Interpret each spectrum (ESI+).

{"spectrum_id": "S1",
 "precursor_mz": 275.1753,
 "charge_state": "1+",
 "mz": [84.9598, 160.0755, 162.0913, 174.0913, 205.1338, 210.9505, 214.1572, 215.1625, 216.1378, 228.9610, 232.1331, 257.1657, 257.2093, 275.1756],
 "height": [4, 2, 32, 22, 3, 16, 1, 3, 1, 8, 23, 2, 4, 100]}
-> Ion C16H23N2O2+, likely [M+H]+ of C16H22N2O2; structure open. Class: Indoles and derivatives. Estimated probability 0.93. Eluted at 5.0 min.
Peak assignments: m/z 275.1756 C16H23N2O2+ precursor | m/z 257.1657 C16H21N2O+ | m/z 232.1331 C14H18NO2+ | m/z 216.1378 C14H18NO+ | m/z 205.1338 C12H17N2O+ | m/z 174.0913 C11H12NO+ | m/z 162.0913 C10H12NO+ | m/z 160.0755 C10H10NO+

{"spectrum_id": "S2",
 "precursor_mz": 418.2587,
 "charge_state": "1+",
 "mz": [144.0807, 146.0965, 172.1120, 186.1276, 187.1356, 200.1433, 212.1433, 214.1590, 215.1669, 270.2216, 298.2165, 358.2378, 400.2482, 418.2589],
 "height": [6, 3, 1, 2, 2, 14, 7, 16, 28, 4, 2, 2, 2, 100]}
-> Ion C24H36NO5+, likely [M+H]+ of C24H35NO5; structure open. Estimated probability 0.78. Eluted at 5.1 min.
Peak assignments: m/z 418.2589 C24H36NO5+ precursor | m/z 400.2482 C24H34NO4+ | m/z 358.2378 C22H32NO3+ | m/z 298.2165 C20H28NO+ | m/z 270.2216 C19H28N+ | m/z 215.1669 C15H21N+• | m/z 214.1590 C15H20N+ | m/z 212.1433 C15H18N+ | m/z 200.1433 C14H18N+ | m/z 186.1276 C13H16N+ | m/z 172.1120 C12H14N+ | m/z 146.0965 C10H12N+ | m/z 144.0807 C10H10N+

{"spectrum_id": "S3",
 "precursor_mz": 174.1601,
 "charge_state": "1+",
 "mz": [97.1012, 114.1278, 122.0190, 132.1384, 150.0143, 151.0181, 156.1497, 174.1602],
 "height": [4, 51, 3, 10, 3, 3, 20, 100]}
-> Ion C8H20N3O+, likely [M+H]+ of C8H19N3O; structure open. Estimated probability 0.99. Eluted at 3.9 min.
Candidates for C8H19N3O [M+H]+, with the chance of each: 2-(6-hydroxyheptyl)guanidine, CC(O)CCCCCN=C(N)N, p=0.09 | 2-(3-hydroxyheptyl)guanidine, CCCCC(O)CCN=C(N)N, p=0.08 | not listed, p=0.83
Peak assignments: m/z 174.1602 C8H20N3O+ precursor | m/z 156.1497 C8H18N3+ | m/z 132.1384 C7H18NO+ | m/z 114.1278 C7H16N+ | m/z 97.1012 C7H13+

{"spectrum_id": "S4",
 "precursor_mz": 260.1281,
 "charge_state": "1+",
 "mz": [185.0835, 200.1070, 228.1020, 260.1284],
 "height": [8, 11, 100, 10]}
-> Ion C15H18NO3+, likely [M+H]+ of C15H17NO3; structure open. Estimated probability 0.96. Eluted at 4.9 min.
Peak assignments: m/z 260.1284 C15H18NO3+ precursor | m/z 228.1020 C14H14NO2+ | m/z 200.1070 C13H14NO+

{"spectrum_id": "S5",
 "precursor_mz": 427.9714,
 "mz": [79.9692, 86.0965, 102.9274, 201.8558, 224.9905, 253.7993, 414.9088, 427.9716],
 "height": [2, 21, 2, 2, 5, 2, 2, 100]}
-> Unknown. Eluted at 4.9 min.

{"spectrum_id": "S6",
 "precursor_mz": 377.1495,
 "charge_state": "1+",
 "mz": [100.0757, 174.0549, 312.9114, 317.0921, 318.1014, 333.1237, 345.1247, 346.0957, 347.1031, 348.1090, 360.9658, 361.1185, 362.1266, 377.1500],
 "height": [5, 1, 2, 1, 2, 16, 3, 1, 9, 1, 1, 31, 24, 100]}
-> Ion formula C22H21N2O4+; adduct and structure open. Estimated probability 0.98. Eluted at 4.8 min.
Peak assignments: m/z 377.1500 C22H21N2O4+ precursor | m/z 362.1266 C21H18N2O4+• | m/z 361.1185 C21H17N2O4+ | m/z 347.1031 C20H15N2O4+ | m/z 333.1237 C20H17N2O3+ | m/z 317.0921 C19H13N2O3+ | m/z 174.0549 C10H8NO2+ | m/z 100.0757 C5H10NO+

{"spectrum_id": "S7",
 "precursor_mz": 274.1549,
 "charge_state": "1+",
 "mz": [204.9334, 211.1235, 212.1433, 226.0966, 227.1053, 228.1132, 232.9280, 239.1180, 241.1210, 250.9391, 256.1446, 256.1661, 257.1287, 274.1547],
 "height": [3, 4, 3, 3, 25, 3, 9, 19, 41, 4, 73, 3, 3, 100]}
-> Ion C15H20N3O2+, likely [M+H]+ of C15H19N3O2; structure open. Estimated probability 0.87. Eluted at 3.5 min.
Peak assignments: m/z 274.1547 C15H20N3O2+ precursor | m/z 257.1287 C15H17N2O2+ | m/z 256.1446 C15H18N3O+ | m/z 241.1210 C14H15N3O+• | m/z 239.1180 C15H15N2O+ | m/z 227.1053 C13H13N3O+• | m/z 226.0966 C13H12N3O+ | m/z 211.1235 C14H15N2+

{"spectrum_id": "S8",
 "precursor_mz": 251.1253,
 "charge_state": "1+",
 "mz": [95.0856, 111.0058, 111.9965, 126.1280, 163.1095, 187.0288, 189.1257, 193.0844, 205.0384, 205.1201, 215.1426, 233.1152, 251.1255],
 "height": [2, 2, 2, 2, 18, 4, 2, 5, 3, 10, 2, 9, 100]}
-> Ion C12H20NaO4+, likely [M+Na]+ of C12H20O4; structure open. Estimated probability 0.98. Eluted at 5.3 min.
Peak assignments: m/z 251.1255 C12H20NaO4+ precursor | m/z 233.1152 C12H18NaO3+ | m/z 205.1201 C11H18NaO2+ | m/z 193.0844 C9H14NaO3+ | m/z 189.1257 C11H18NaO+ | m/z 163.1095 C9H16NaO+ | m/z 111.0058 C3H4NaO3+ | m/z 95.0856 C7H11+

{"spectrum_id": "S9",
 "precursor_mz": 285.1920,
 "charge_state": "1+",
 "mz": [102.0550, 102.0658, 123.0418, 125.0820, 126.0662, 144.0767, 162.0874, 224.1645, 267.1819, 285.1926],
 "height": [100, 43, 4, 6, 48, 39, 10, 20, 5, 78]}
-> Ion formula probably C13H25N4O3+. Estimated probability 0.67. Eluted at 5.0 min.
Peak assignments: m/z 285.1926 C13H25N4O3+ precursor | m/z 267.1819 C13H23N4O2+ | m/z 162.0874 C5H12N3O3+ | m/z 144.0767 C5H10N3O2+ | m/z 126.0662 C5H8N3O+ | m/z 125.0820 C5H9N4+ | m/z 102.0658 C3H8N3O+ | m/z 102.0550 C4H8NO2+

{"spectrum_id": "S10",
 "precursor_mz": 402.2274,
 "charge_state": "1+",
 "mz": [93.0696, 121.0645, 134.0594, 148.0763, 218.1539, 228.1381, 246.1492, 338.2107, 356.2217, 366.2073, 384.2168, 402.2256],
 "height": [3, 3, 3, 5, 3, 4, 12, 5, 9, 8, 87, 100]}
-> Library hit: C=CC1=CC2C3OC4(CCC(O4)C(C)CC(=O)C3O)CC(O)C3=NCCC32CC1; C23H31NO5; [M+H]+. Eluted at 5.1 min.
Peak assignments: m/z 402.2256 C23H32NO5+ precursor | m/z 384.2168 C23H30NO4+ | m/z 366.2073 C23H28NO3+ | m/z 356.2217 C22H30NO3+ | m/z 338.2107 C22H28NO2+ | m/z 246.1492 C15H20NO2+ | m/z 228.1381 C15H18NO+ | m/z 218.1539 C14H20NO+ | m/z 148.0763 C9H10NO+ | m/z 134.0594 C8H8NO+ | m/z 121.0645 C8H9O+ | m/z 93.0696 C7H9+

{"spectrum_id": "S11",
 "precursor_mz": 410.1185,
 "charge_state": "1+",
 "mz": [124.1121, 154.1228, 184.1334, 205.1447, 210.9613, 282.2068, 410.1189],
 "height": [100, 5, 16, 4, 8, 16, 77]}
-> Unknown. Eluted at 5.1 min.

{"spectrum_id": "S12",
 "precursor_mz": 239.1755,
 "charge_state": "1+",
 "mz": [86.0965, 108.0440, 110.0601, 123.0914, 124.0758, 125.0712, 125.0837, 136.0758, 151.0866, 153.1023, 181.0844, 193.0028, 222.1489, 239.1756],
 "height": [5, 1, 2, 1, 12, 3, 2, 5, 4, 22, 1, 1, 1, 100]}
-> Ion C13H23N2O2+, likely [M+H]+ of C13H22N2O2; structure open. Estimated probability 0.74. Eluted at 4.4 min.
Peak assignments: m/z 239.1756 C13H23N2O2+ precursor | m/z 222.1489 C13H20NO2+ | m/z 153.1023 C8H13N2O+ | m/z 151.0866 C8H11N2O+ | m/z 136.0758 C8H10NO+ | m/z 125.0712 C6H9N2O+ | m/z 124.0758 C7H10NO+ | m/z 123.0914 C7H11N2+ | m/z 110.0601 C6H8NO+ | m/z 108.0440 C6H6NO+ | m/z 86.0965 C5H12N+

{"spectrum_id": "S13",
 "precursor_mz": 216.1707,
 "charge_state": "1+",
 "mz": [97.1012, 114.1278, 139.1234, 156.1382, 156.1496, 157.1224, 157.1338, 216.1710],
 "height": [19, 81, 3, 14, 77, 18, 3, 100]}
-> Ion C10H22N3O2+, likely [M+H]+ of C10H21N3O2; structure open. Class: Carboxylic acids and derivatives. Estimated probability 0.99. Eluted at 5.4 min.
Peak assignments: m/z 216.1710 C10H22N3O2+ precursor | m/z 157.1224 C9H17O2+ | m/z 156.1496 C8H18N3+ | m/z 156.1382 C9H18NO+ | m/z 114.1278 C7H16N+ | m/z 97.1012 C7H13+

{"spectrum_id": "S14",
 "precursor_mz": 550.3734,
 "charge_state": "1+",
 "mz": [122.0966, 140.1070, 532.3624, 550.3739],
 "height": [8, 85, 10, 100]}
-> Ion C31H52NO7+, likely [M+H]+ of C31H51NO7; structure open. Estimated probability 0.79. Eluted at 5.3 min.
Peak assignments: m/z 550.3739 C31H52NO7+ precursor | m/z 532.3624 C31H50NO6+ | m/z 140.1070 C8H14NO+ | m/z 122.0966 C8H12N+

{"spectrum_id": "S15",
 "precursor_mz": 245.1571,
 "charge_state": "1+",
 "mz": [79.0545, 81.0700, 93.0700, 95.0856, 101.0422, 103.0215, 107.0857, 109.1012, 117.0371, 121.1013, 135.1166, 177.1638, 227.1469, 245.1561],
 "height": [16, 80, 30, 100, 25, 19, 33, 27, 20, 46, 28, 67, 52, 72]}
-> Ion formula C13H25O2S+; adduct and structure open. Estimated probability 0.98. Eluted at 5.4 min.
Peak assignments: m/z 245.1561 C13H25O2S+ precursor | m/z 227.1469 C13H23OS+ | m/z 177.1638 C13H21+ | m/z 135.1166 C10H15+ | m/z 121.1013 C9H13+ | m/z 117.0371 C5H9OS+ | m/z 109.1012 C8H13+ | m/z 107.0857 C8H11+ | m/z 103.0215 C4H7OS+ | m/z 101.0422 C5H9S+ | m/z 95.0856 C7H11+ | m/z 93.0700 C7H9+ | m/z 81.0700 C6H9+ | m/z 79.0545 C6H7+

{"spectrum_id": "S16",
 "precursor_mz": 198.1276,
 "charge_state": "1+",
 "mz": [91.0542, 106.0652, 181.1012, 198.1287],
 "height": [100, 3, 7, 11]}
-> Ion formula C14H16N+; adduct and structure open. Class: Benzene and substituted derivatives. Estimated probability 1.00. Eluted at 4.6 min.
Peak assignments: m/z 198.1287 C14H16N+ precursor | m/z 181.1012 C14H13+ | m/z 91.0542 C7H7+

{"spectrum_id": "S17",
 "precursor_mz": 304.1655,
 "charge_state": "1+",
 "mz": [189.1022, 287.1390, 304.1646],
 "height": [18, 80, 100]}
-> Ion formula C16H22N3O3+; adduct and structure open. Estimated probability 0.97. Eluted at 3.5 min.
Peak assignments: m/z 304.1646 C16H22N3O3+ precursor | m/z 287.1390 C16H19N2O3+ | m/z 189.1022 C11H13N2O+

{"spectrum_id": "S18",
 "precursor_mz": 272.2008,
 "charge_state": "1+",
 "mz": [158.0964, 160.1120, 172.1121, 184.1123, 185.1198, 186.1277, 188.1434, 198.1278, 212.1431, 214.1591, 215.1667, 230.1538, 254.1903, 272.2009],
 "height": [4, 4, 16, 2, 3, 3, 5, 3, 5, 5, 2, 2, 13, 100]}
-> Ion C18H26NO+, likely [M+H]+ of C18H25NO; structure open. Estimated probability 0.93. Eluted at 5.1 min.
Peak assignments: m/z 272.2009 C18H26NO+ precursor | m/z 254.1903 C18H24N+ | m/z 230.1538 C15H20NO+ | m/z 215.1667 C15H21N+• | m/z 214.1591 C15H20N+ | m/z 212.1431 C15H18N+ | m/z 198.1278 C14H16N+ | m/z 188.1434 C13H18N+ | m/z 186.1277 C13H16N+ | m/z 185.1198 C13H15N+• | m/z 184.1123 C13H14N+ | m/z 172.1121 C12H14N+ | m/z 160.1120 C11H14N+ | m/z 158.0964 C11H12N+

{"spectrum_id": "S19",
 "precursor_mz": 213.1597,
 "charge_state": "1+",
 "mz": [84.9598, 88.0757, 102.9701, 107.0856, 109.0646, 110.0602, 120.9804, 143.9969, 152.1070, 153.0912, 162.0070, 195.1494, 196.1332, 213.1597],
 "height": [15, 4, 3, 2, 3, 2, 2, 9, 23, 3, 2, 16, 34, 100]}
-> Ion formula C11H21N2O2+; adduct and structure open. Estimated probability 0.99. Eluted at 3.2 min.
Peak assignments: m/z 213.1597 C11H21N2O2+ precursor | m/z 196.1332 C11H18NO2+ | m/z 195.1494 C11H19N2O+ | m/z 153.0912 C9H13O2+ | m/z 152.1070 C9H14NO+ | m/z 110.0602 C6H8NO+ | m/z 109.0646 C7H9O+ | m/z 107.0856 C8H11+ | m/z 88.0757 C4H10NO+

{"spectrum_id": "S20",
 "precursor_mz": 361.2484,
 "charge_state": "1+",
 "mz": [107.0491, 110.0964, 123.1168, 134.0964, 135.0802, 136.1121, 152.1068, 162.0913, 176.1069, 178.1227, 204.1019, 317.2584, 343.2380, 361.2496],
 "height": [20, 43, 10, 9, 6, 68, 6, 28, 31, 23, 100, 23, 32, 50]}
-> Ion C21H33N2O3+, likely [M+H]+ of C21H32N2O3; structure open. Estimated probability 0.81. Eluted at 4.9 min.
Peak assignments: m/z 361.2496 C21H33N2O3+ precursor | m/z 343.2380 C21H31N2O2+ | m/z 317.2584 C20H33N2O+ | m/z 204.1019 C12H14NO2+ | m/z 178.1227 C11H16NO+ | m/z 176.1069 C11H14NO+ | m/z 162.0913 C10H12NO+ | m/z 152.1068 C9H14NO+ | m/z 136.1121 C9H14N+ | m/z 135.0802 C9H11O+ | m/z 134.0964 C9H12N+ | m/z 123.1168 C9H15+ | m/z 110.0964 C7H12N+ | m/z 107.0491 C7H7O+

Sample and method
Source given for the study: environmental samples
Acquired on: Q Exactive
Material: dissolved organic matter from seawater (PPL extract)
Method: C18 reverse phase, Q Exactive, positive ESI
Extract: solid phase extraction (PPL), methanol
Setting: oxycline
Title: Lab ETNP 2017 and 2018
Tags: DOM, marine metabolomes
